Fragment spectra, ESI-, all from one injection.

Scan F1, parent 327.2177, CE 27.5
227.1285[100] C12H19O4-
115.0754[76]
229.1439[49] C12H21O4- loss of C6H10O
215.1283[44] C11H19O4-
199.1335[36] C11H19O3-
197.1179[36] C11H17O3-
171.1018[35] C9H15O3-
153.1277[30] C10H17O-
327.2176[24] C18H31O5- (precursor)
309.2070[22] C18H29O4- loss of H2O
299.2221[11] C17H31O4- loss of CO
209.1179[7] C12H17O3-
228.1315[6]
125.0962[6]
C18H31O5-; most likely C18H32O5 as [M-H]-. No structure assigned. Estimated probability 0.99.

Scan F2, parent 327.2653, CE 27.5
327.2648[100] C18H35N2O3- (precursor)
145.0973[53]
283.2751[4] C17H35N2O- loss of CO2
171.1017[4]
198.1859[3] C12H24NO-
146.1008[2]
183.0111[2]
59.0124[2]
85.0282[2]
128.0705[1]
281.2578[1]
155.1065[1]
211.1339[1]
139.1123[1]
Level 2: Lauroyl Lysine | C18H36N2O3 | [M-H]- | CCCCCCCCCCCC(=O)NCCCCC(N)C(=O)O Branching and double-bond position are not determined by this spectrum.

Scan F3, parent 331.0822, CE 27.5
165.0184[100] C8H5O4-
331.0828[95] C17H15O7- (precursor)
288.0640[46] C15H12O6-•
124.0155[45]
152.0107[43] C7H4O4-•
151.0027[42]
178.9976[26]
169.0134[26] C7H5O5-
125.0237[24] C6H5O3-
301.0354[23] C15H9O7- loss of C2H6
303.0876[21] C16H15O6- loss of CO
123.0077[19]
316.0590[18] C16H12O7-•
107.0127[13]
The ion is C17H15O7-. Estimated probability 0.99.

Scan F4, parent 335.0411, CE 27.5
153.0185[100] C7H5O4-
135.0442[87]
125.0236[85] C6H5O3-
109.0285[79]
179.0343[74] C9H7O4-
193.0137[70] C9H5O5-
151.0029[56]
317.0302[56] C15H9O8- loss of H2O
141.0185[48] C6H5O4-
139.0026[48]
181.0137[46] C8H5O5-
335.0410[46] C15H11O9- (precursor)
167.0344[45] C8H7O4-
137.0235[44]
C15H11O9-; most likely C15H12O9 as [M-H]-. No structure assigned. Estimated probability 0.98.

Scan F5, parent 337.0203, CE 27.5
166.9977[100]
169.0134[85] C7H5O5-
185.0085[70] C7H5O6-
125.0234[63]
139.0027[45]
111.0079[25] C5H3O3-
123.0077[13]
141.0182[11]
95.0126[10]
153.0186[8] C7H5O4-
97.0284[8]
163.0391[7]
59.0124[6]
69.0333[5]
The ion is C14H9O10-. Estimated probability 0.95.

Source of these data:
Source given for the study: Indigofera bungeana
Mass spectrometer: Q Exactive
Dataset: Reference metabolome of Indigofera bungeana, several tissues, redundant spectra removed
